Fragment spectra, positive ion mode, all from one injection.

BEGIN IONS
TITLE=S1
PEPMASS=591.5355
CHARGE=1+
57.0706 60 C4H9+
69.0706 36 C5H9+
71.0863 49 C5H11+
81.0705 42 C6H9+
83.0861 50 C6H11+
85.1018 30 C6H13+
95.0862 66 C7H11+
97.1017 38 C7H13+
109.1016 34 C8H13+
591.5357 100 C38H71O4+ (precursor)
END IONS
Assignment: Ion formula C38H71O4+; adduct and structure open. Estimated probability 1.00. RT 14.8 min.

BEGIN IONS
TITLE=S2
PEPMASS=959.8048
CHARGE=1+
81.0707 4 C6H9+
83.0862 2 C6H11+
95.0861 4 C7H11+
102.1283 2
605.5501 3 C37H74NaO4+
627.5328 5 C39H72NaO4+
653.5492 3 C41H74NaO4+
675.5327 7 C43H72NaO4+
677.5498 8 C43H74NaO4+
959.8046 100 C61H108NaO6+ (precursor)
END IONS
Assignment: Tentative composition C61H108NaO6+. RT 14.8 min.

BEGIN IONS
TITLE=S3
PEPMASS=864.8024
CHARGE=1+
71.0863 29 C5H11+
81.0704 34 C6H9+
83.0861 24 C6H11+
85.1017 20 C6H13+
95.0861 44 C7H11+
97.1016 22 C7H13+
109.1016 29 C8H13+
565.5208 70 C36H69O4+
577.5209 71 C37H69O4+
591.5356 100 C38H71O4+
END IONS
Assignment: Lipid: TG 51:1 (C54H102O6, [M+NH4]+). RT 14.8 min.

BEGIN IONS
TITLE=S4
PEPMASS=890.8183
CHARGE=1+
69.0705 17 C5H9+
81.0707 26 C6H9+
83.0862 24 C6H11+
95.0860 30 C7H11+
97.1017 17 C7H13+
109.1018 23 C8H13+
577.5185 31
591.5352 100 C38H71O4+
603.5344 37
617.5496 35
END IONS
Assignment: Lipid: TG 53:2 (C56H104O6, [M+NH4]+). RT 14.8 min.

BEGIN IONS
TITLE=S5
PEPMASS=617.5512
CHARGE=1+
57.0706 33 C4H9+
67.0549 46 C5H7+
69.0706 60 C5H9+
81.0705 63 C6H9+
83.0862 54 C6H11+
95.0861 80 C7H11+
97.1017 39 C7H13+
109.1016 46 C8H13+
121.1015 32 C9H13+
617.5511 100 C40H73O4+ (precursor)
END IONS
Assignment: Ion formula C40H73O4+; adduct and structure open. Estimated probability 0.99. RT 14.8 min.

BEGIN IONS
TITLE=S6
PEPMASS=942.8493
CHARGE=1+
67.0550 45 C5H7+
81.0706 65 C6H9+
83.0862 29 C6H11+
93.0704 20 C7H9+
95.0861 59 C7H11+
97.1016 26 C7H13+
109.1018 42 C8H13+
601.5202 32 C39H69O4+
643.5663 52 C42H75O4+
645.5834 100 C42H77O4+
END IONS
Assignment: Level 3: TG 57:4 | C60H108O6 | [M+NH4]+. RT 14.8 min.

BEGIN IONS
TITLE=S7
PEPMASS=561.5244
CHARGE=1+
57.0342 43 C3H5O+
57.0706 100 C4H9+
69.0706 13 C5H9+
71.0861 95 C5H11+
81.0705 18 C6H9+
83.0861 11 C6H11+
85.1017 64 C6H13+
95.0860 18 C7H11+
109.1018 14 C8H13+
561.5184 12
END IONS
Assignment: Tentative composition C37H69O3+. Estimated probability 0.70. RT 14.9 min.

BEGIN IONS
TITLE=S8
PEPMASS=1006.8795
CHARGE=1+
79.0548 57 C6H7+
81.0704 85 C6H9+
83.0857 45 C6H11+
91.0545 47 C7H7+
95.0860 100 C7H11+
109.1015 57 C8H13+
121.1011 41 C9H13+
214.8490 43
214.8709 46
685.6144 74 C45H81O4+
END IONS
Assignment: Ion formula C65H116NO6+; adduct and structure open. Estimated probability 0.98. RT 14.9 min.

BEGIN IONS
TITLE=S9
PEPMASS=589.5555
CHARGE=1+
57.0342 36 C3H5O+
57.0706 100 C4H9+
67.0549 19 C5H7+
69.0705 23 C5H9+
71.0862 85 C5H11+
81.0704 24 C6H9+
83.0860 24 C6H11+
85.1017 55 C6H13+
95.0861 31 C7H11+
97.1016 21 C7H13+
END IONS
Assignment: Ion formula C39H73O3+; adduct and structure open. Estimated probability 0.96. RT 14.9 min.

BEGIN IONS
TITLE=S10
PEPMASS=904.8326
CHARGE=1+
69.0705 26 C5H9+
81.0703 22 C6H9+
83.0860 26 C6H11+
95.0860 37 C7H11+
97.1017 23 C7H13+
109.1014 22 C8H13+
577.5179 54
603.5351 27 C39H71O4+
605.5504 100 C39H73O4+
631.5643 47
END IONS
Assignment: Level 3: TG 54:2 | C57H106O6 | [M+NH4]+. RT 15.0 min.

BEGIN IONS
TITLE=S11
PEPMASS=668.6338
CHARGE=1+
81.0704 9 C6H9+
95.0858 11 C7H11+
109.1013 15 C8H13+
135.1166 12 C10H15+
147.1169 26 C11H15+
149.1331 9 C11H17+
161.1320 23
175.1477 13
302.1570 12
369.3513 100
END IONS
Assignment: Lipid: CE 18:1 (C45H78O2, [M+NH4]+). RT 15.0 min.

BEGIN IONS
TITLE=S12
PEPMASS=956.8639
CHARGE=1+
67.0549 37 C5H7+
69.0704 29 C5H9+
81.0704 53 C6H9+
83.0863 29 C6H11+
95.0858 51 C7H11+
109.1015 32 C8H13+
601.5189 81 C39H69O4+
629.5510 38 C41H73O4+
657.5817 100 C43H77O4+
659.5969 92
END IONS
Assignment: Level 3: TG 58:4 | C61H110O6 | [M+NH4]+. RT 15.0 min.

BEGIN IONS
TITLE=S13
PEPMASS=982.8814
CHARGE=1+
69.0706 22 C5H9+
81.0705 54 C6H9+
83.0859 22 C6H11+
95.0862 58 C7H11+
97.1018 20 C7H13+
109.1017 33 C8H13+
123.1174 22 C9H15+
599.5040 48 C39H67O4+
683.5970 23
685.6134 100 C45H81O4+
END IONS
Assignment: triacylglycerol; TG 60:5; C63H112O6; [M+NH4]+. RT 15.0 min.

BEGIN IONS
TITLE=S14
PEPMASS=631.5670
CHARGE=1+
57.0707 48 C4H9+
67.0550 46 C5H7+
69.0706 42 C5H9+
71.0863 32 C5H11+
81.0705 75 C6H9+
83.0861 42 C6H11+
95.0861 85 C7H11+
97.1017 34 C7H13+
109.1016 43 C8H13+
631.5672 100 C41H75O4+ (precursor)
END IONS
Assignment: Tentative composition C41H75O4+. RT 15.0 min.

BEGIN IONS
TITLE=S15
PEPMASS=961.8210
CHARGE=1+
67.0549 3 C5H7+
74.0972 4
81.0705 6 C6H9+
95.0863 4 C7H11+
621.4861 3 C39H66NaO4+
623.5025 4 C39H68NaO4+
659.6034 4
679.5665 4
681.5820 7
961.8214 100 C61H110NaO6+ (precursor)
END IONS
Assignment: Tentative composition C61H110NaO6+. RT 15.0 min.

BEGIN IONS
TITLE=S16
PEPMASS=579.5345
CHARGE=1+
57.0705 85 C4H9+
71.0861 72 C5H11+
81.0705 36 C6H9+
83.0859 33 C6H11+
85.1017 52 C6H13+
95.0858 57 C7H11+
97.1015 24 C7H13+
109.1014 40 C8H13+
214.8939 24
579.5337 100 C37H71O4+ (precursor)
END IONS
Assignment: Ion formula C37H71O4+; adduct and structure open. Estimated probability 1.00. RT 15.1 min.

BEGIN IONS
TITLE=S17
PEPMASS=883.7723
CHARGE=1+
71.0861 5 C5H11+
95.0860 6 C7H11+
302.1594 8
577.5213 6 C37H69O4+
579.5339 5 C35H72NaO4+
599.4975 12
601.5142 6
605.5501 5 C37H74NaO4+
627.5325 13 C39H72NaO4+
883.7716 100 C55H104NaO6+ (precursor)
END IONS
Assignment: Ion C55H104NaO6+, likely [M+Na]+ of C55H104O6; structure open. Estimated probability 0.95. RT 15.1 min.

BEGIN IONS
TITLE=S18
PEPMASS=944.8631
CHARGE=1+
67.0548 36 C5H7+
69.0706 33 C5H9+
81.0704 55 C6H9+
83.0859 43 C6H11+
95.0860 74 C7H11+
97.1017 29 C7H13+
109.1017 46 C8H13+
601.5198 54 C39H69O4+
645.5815 100 C42H77O4+
647.5964 67
END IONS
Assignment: Ion formula C60H114NO6+; adduct and structure open. Estimated probability 0.99. RT 15.1 min.

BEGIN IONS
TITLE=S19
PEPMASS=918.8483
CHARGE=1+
67.0549 34 C5H7+
71.0863 34 C5H11+
81.0707 51 C6H9+
83.0863 44 C6H11+
95.0860 70 C7H11+
109.1017 34 C8H13+
603.5364 44 C39H71O4+
619.5667 100 C40H75O4+
621.5836 33 C40H77O4+
645.5813 48
END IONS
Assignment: [M+NH4]+ of TG 55:2, C58H108O6 (rule-based lipid annotation). Sum composition; the individual chains are not resolved. RT 15.1 min.

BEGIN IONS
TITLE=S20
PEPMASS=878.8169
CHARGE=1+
67.0548 29 C5H7+
71.0861 39 C5H11+
81.0704 41 C6H9+
83.0861 38 C6H11+
95.0856 47 C7H11+
97.1014 27 C7H13+
109.1015 36 C8H13+
577.5198 100 C37H69O4+
579.5345 96
605.5503 100 C39H73O4+
END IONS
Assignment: [M+NH4]+ of TG 52:1, C55H104O6 (rule-based lipid annotation). Sum composition; the individual chains are not resolved. RT 15.1 min.

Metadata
Organism: Mus musculus
Instrument: Thermo Q Exactive HF-X Orbitrap
Study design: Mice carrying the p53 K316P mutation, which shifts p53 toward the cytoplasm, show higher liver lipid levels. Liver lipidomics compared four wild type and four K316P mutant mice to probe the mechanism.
Sample metadata: material: liver; genotype: wild type; extract: water/methanol/MTBE liquid-liquid partition; strain: C57BL/6J; method: reversed phase C18 lipidomics, positive/negative switching
Dataset: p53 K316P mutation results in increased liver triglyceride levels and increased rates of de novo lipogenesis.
